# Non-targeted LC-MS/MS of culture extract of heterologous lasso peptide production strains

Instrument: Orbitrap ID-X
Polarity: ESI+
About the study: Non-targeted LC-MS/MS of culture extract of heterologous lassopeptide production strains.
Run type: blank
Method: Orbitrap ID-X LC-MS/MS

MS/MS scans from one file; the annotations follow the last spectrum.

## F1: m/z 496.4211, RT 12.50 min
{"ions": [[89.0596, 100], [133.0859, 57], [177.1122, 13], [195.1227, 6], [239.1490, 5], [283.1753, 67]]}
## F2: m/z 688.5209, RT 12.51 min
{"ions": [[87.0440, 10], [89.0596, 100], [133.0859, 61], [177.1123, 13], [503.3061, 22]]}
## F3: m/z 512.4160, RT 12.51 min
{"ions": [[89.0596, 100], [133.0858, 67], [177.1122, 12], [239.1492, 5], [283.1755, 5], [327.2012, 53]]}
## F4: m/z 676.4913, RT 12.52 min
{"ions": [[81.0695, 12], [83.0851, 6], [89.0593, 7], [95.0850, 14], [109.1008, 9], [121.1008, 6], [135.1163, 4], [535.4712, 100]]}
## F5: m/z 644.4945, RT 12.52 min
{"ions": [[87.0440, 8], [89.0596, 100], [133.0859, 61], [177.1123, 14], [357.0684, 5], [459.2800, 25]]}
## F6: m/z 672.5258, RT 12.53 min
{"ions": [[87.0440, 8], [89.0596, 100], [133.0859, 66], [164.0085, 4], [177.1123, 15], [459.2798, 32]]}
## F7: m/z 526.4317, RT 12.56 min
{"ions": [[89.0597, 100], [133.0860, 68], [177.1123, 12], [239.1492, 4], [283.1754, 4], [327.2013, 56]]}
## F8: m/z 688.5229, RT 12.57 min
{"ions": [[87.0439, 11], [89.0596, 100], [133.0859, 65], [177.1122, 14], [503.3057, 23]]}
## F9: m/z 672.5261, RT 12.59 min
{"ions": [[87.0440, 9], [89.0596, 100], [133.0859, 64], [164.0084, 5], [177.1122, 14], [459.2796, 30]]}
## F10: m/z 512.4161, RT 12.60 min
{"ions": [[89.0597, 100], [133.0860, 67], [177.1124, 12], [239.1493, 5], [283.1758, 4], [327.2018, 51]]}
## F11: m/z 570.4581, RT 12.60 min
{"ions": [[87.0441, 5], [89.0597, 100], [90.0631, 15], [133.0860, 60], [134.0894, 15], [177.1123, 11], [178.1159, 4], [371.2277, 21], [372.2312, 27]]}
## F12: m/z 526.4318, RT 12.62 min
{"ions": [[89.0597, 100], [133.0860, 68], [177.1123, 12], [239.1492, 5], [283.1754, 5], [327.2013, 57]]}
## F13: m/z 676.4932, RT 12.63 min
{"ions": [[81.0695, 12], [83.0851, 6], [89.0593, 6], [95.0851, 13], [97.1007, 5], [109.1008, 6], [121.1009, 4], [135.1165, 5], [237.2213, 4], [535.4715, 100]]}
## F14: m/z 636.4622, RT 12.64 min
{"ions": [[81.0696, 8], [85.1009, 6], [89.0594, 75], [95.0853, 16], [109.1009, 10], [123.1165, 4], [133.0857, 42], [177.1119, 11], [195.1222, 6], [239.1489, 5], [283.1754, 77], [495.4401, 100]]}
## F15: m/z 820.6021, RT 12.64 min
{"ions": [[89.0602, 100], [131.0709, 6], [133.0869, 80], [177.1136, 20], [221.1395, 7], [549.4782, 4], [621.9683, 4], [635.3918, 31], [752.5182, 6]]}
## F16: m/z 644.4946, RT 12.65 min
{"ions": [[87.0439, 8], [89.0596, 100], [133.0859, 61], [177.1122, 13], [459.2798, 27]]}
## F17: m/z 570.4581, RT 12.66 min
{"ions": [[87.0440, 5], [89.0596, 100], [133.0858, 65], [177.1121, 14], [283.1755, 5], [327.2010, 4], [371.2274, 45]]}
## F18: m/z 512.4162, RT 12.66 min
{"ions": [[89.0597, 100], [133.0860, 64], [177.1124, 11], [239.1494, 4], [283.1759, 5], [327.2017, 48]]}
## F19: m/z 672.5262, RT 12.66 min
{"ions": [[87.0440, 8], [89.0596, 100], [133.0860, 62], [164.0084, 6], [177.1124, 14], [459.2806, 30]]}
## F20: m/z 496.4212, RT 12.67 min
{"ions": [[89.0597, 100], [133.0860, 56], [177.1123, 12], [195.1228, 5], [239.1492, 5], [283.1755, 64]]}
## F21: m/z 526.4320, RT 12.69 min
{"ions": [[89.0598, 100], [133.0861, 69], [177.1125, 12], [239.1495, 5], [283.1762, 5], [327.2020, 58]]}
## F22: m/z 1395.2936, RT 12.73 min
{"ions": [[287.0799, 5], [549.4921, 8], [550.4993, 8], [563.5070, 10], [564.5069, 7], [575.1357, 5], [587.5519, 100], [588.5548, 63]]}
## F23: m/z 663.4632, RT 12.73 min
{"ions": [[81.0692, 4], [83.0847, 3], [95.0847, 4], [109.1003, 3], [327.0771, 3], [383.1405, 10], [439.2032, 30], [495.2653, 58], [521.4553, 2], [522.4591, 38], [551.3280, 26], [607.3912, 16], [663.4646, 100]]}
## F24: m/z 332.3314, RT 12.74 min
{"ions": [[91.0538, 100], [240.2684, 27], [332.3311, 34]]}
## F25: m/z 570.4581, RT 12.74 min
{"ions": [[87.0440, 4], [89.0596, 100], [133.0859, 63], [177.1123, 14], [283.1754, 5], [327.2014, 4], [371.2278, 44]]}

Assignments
F1 (496.4211): C26H58NO7+; most likely C26H54O7 as [M+NH4]+. No structure assigned. Likely class: Organooxygen compounds.
Structure candidates for C26H54O7 [M+NH4]+, most likely first: 3,6,9,12,15,18-Hexaoxadotriacontan-1-ol, CCCCCCCCCCCCCCOCCOCCOCCOCCOCCOCCO 30%; CCCCCCCCCCCCC(C)OCCOCCOCCOCCOCCOCCO (in silico) 7%; something else 63%
Peaks: 195.1227 = C8H19O5+; 239.1490 = C10H23O6+; 283.1753 = C12H27O7+
F2 (688.5209): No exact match. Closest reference: Polidocanol, CCCCCCCCCCCCOCCOCCOCCOCCOCCOCCOCCOCCOCCO ([M+NH4]+ 600.4681), shifted by +88.0524 (+C4H8O2). Formula C34H70O12, [M+NH4]+. The scaffold is a hypothesis.
Peaks: 87.0440 = C4H7O2+; 89.0596 = C4H9O2+; 503.3061 = C22H47O12+
F3 (512.4160): C26H58NO8+; most likely C26H54O8 as [M+NH4]+. No structure assigned. Likely class: Organooxygen compounds.
Structure candidates for C26H54O8 [M+NH4]+, most likely first: Dodecylheptaglycol, CCCCCCCCCCCCOCCOCCOCCOCCOCCOCCOCCO 30%; CCCCCCCCCCC(C)OCCOCCOCCOCCOCCOCCOCCO (in silico) 5%; something else 65%
Peaks: 89.0596 = C4H9O2+; 239.1492 = C10H23O6+; 283.1755 = C12H27O7+; 327.2012 = C14H31O8+
F4 (676.4913): Level 3: PE 31:1 | C36H70NO8P | [M+H]+. Only the total of carbons and double bonds is known.
Peaks: 81.0695 = C6H9+; 83.0851 = C6H11+; 95.0850 = C7H11+; 109.1008 = C8H13+; 121.1008 = C9H13+; 135.1163 = C10H15+; 535.4712 = C34H63O4+
F5 (644.4945): C32H70NO11+; most likely C32H66O11 as [M+NH4]+. No structure assigned.
Structure candidates for C32H66O11 [M+NH4]+, most likely first: CCCCCCCCCCCCOCCOCCOCCOCCOCCOCCOCCOCCOCCOCCO 37%; CC(C)CC(C)CC(CC(C)C)OCCOCCOCCOCCOCCOCCOCCOCCOCCOCCO 6%; CCCCCCCCCCC(C)OCCOCCOCCOCCOCCOCCOCCOCCOCCOCCO (in silico) 4%; something else 53%
Peaks: 87.0440 = C4H7O2+; 89.0596 = C4H9O2+; 459.2800 = C20H43O11+
F6 (672.5258): C34H74NO11+; most likely C34H70O11 as [M+NH4]+. No structure assigned.
Structure candidates for C34H70O11 [M+NH4]+, most likely first: CCCCCCCCCCCCCCOCCOCCOCCOCCOCCOCCOCCOCCOCCOCCO 28%; CCCCCCCCCCCCC(C)OCCOCCOCCOCCOCCOCCOCCOCCOCCOCCO (in silico) 5%; something else 67%
Peaks: 87.0440 = C4H7O2+; 89.0596 = C4H9O2+; 459.2798 = C20H43O11+
F7 (526.4317): C27H60NO8+; most likely C27H56O8 as [M+NH4]+. No structure assigned.
Structure candidates for C27H56O8 [M+NH4]+, most likely first: CCCCCCCCCCCCCOCCOCCOCCOCCOCCOCCOCCO 19%; CCCCCCCCCCCC(C)OCCOCCOCCOCCOCCOCCOCCO (in silico) 10%; something else 71%
Peaks: 239.1492 = C10H23O6+; 283.1754 = C12H27O7+; 327.2013 = C14H31O8+
F8 (688.5229): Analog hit: Polidocanol | CCCCCCCCCCCCOCCOCCOCCOCCOCCOCCOCCOCCOCCO | [M+NH4]+ | delta +88.0524 | +C4H8O2. So [M+NH4]+ of C34H70O12. The link is tentative.
Peaks: 87.0439 = C4H7O2+; 89.0596 = C4H9O2+; 503.3057 = C22H47O12+
F9 (672.5261): C34H74NO11+; most likely C34H70O11 as [M+NH4]+. No structure assigned. Likely class: Organooxygen compounds.
Structure candidates for C34H70O11 [M+NH4]+, most likely first: CCCCCCCCCCCCCCOCCOCCOCCOCCOCCOCCOCCOCCOCCOCCO 28%; CCCCCCCCCCCCC(C)OCCOCCOCCOCCOCCOCCOCCOCCOCCOCCO (in silico) 5%; something else 67%
Peaks: 87.0440 = C4H7O2+; 89.0596 = C4H9O2+; 459.2796 = C20H43O11+
F10 (512.4161): C26H58NO8+; most likely C26H54O8 as [M+NH4]+. No structure assigned.
Structure candidates for C26H54O8 [M+NH4]+, most likely first: Dodecylheptaglycol, CCCCCCCCCCCCOCCOCCOCCOCCOCCOCCOCCO 30%; CCCCCCCCCCC(C)OCCOCCOCCOCCOCCOCCOCCO (in silico) 5%; something else 65%
Peaks: 89.0597 = C4H9O2+; 239.1493 = C10H23O6+; 327.2018 = C14H31O8+
F11 (570.4581): C29H64NO9+; most likely C29H60O9 as [M+NH4]+. No structure assigned.
Structure candidates for C29H60O9 [M+NH4]+, most likely first: CCCCCCCCCCCC(C)OCCOCCOCCOCCOCCOCCOCCOCCO 26%; CCCCCCCCCCCCCOCCOCCOCCOCCOCCOCCOCCOCCO 14%; CCCCCCCCCCC(CC)OCCOCCOCCOCCOCCOCCOCCOCCO (in silico) 4%; CCCCCCC(CCCCCC)OCCOCCOCCOCCOCCOCCOCCOCCO (in silico) 3%; something else 53%
Peaks: 87.0441 = C4H7O2+; 89.0597 = C4H9O2+; 371.2277 = C16H35O9+
F12 (526.4318): C27H60NO8+; most likely C27H56O8 as [M+NH4]+. No structure assigned.
Structure candidates for C27H56O8 [M+NH4]+, most likely first: CCCCCCCCCCCCCOCCOCCOCCOCCOCCOCCOCCO 19%; CCCCCCCCCCCC(C)OCCOCCOCCOCCOCCOCCOCCO (in silico) 10%; something else 71%
Peaks: 239.1492 = C10H23O6+; 283.1754 = C12H27O7+; 327.2013 = C14H31O8+
F13 (676.4932): [M+H]+ of PE 31:1, C36H70NO8P (rule-based lipid annotation).
Peaks: 81.0695 = C6H9+; 83.0851 = C6H11+; 95.0851 = C7H11+; 97.1007 = C7H13+; 109.1008 = C8H13+; 121.1009 = C9H13+; 135.1165 = C10H15+; 237.2213 = C16H29O+; 535.4715 = C34H63O4+
F14 (636.4622): Fragments are those of a phosphatidylethanolamine. Mass fits PE 28:0, C33H66NO8P, as [M+H]+.
Peaks: 81.0696 = C6H9+; 85.1009 = C6H13+; 95.0853 = C7H11+; 109.1009 = C8H13+; 123.1165 = C9H15+; 195.1222 = C8H19O5+; 495.4401 = C31H59O4+
F15 (820.6021): No annotation.
F16 (644.4946): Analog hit: Polidocanol | CCCCCCCCCCCCOCCOCCOCCOCCOCCOCCOCCOCCOCCO | [M+NH4]+ | delta +44.0262 | +C2H4O. Likely C32H66O11, observed as [M+NH4]+. The link is tentative.
Peaks: 87.0439 = C4H7O2+; 89.0596 = C4H9O2+; 459.2798 = C20H43O11+
F17 (570.4581): C29H64NO9+; most likely C29H60O9 as [M+NH4]+. No structure assigned. Likely class: Organooxygen compounds.
Structure candidates for C29H60O9 [M+NH4]+, most likely first: CCCCCCCCCCCC(C)OCCOCCOCCOCCOCCOCCOCCOCCO 26%; CCCCCCCCCCCCCOCCOCCOCCOCCOCCOCCOCCOCCO 14%; CCCCCCCCCCC(CC)OCCOCCOCCOCCOCCOCCOCCOCCO (in silico) 4%; CCCCCCC(CCCCCC)OCCOCCOCCOCCOCCOCCOCCOCCO (in silico) 3%; something else 53%
Peaks: 87.0440 = C4H7O2+; 89.0596 = C4H9O2+; 283.1755 = C12H27O7+; 327.2010 = C14H31O8+; 371.2274 = C16H35O9+
F18 (512.4162): C26H58NO8+; most likely C26H54O8 as [M+NH4]+. No structure assigned.
Structure candidates for C26H54O8 [M+NH4]+, most likely first: Dodecylheptaglycol, CCCCCCCCCCCCOCCOCCOCCOCCOCCOCCOCCO 30%; CCCCCCCCCCC(C)OCCOCCOCCOCCOCCOCCOCCO (in silico) 5%; something else 65%
Peaks: 89.0597 = C4H9O2+; 239.1494 = C10H23O6+; 327.2017 = C14H31O8+
F19 (672.5262): C34H74NO11+; most likely C34H70O11 as [M+NH4]+. No structure assigned.
Structure candidates for C34H70O11 [M+NH4]+, most likely first: CCCCCCCCCCCCCCOCCOCCOCCOCCOCCOCCOCCOCCOCCOCCO 28%; CCCCCCCCCCCCC(C)OCCOCCOCCOCCOCCOCCOCCOCCOCCOCCO (in silico) 5%; something else 67%
Peaks: 87.0440 = C4H7O2+; 89.0596 = C4H9O2+; 459.2806 = C20H43O11+
F20 (496.4212): C26H58NO7+; most likely C26H54O7 as [M+NH4]+. No structure assigned.
Structure candidates for C26H54O7 [M+NH4]+, most likely first: 3,6,9,12,15,18-Hexaoxadotriacontan-1-ol, CCCCCCCCCCCCCCOCCOCCOCCOCCOCCOCCO 30%; CCCCCCCCCCCCC(C)OCCOCCOCCOCCOCCOCCO (in silico) 7%; something else 63%
Peaks: 195.1228 = C8H19O5+; 239.1492 = C10H23O6+; 283.1755 = C12H27O7+
F21 (526.4320): C27H60NO8+; most likely C27H56O8 as [M+NH4]+. No structure assigned.
Structure candidates for C27H56O8 [M+NH4]+, most likely first: CCCCCCCCCCCCCOCCOCCOCCOCCOCCOCCOCCO 19%; CCCCCCCCCCCC(C)OCCOCCOCCOCCOCCOCCOCCO (in silico) 10%; something else 71%
Peaks: 239.1495 = C10H23O6+
F22 (1395.2936): Unknown.
F23 (663.4632): Unassigned.
F24 (332.3314): Composition C23H42N+; not identified further.
Peaks: 91.0538 = C7H7+; 240.2684 = C16H34N+ (loss of C7H8); 332.3311 = C23H42N+ precursor
F25 (570.4581): C29H64NO9+; most likely C29H60O9 as [M+NH4]+. No structure assigned. Likely class: Organooxygen compounds.
Structure candidates for C29H60O9 [M+NH4]+, most likely first: CCCCCCCCCCCC(C)OCCOCCOCCOCCOCCOCCOCCOCCO 26%; CCCCCCCCCCCCCOCCOCCOCCOCCOCCOCCOCCOCCO 14%; CCCCCCCCCCC(CC)OCCOCCOCCOCCOCCOCCOCCOCCO (in silico) 4%; CCCCCCC(CCCCCC)OCCOCCOCCOCCOCCOCCOCCOCCO (in silico) 3%; something else 53%
Peaks: 87.0440 = C4H7O2+; 89.0596 = C4H9O2+; 283.1754 = C12H27O7+; 327.2014 = C14H31O8+; 371.2278 = C16H35O9+
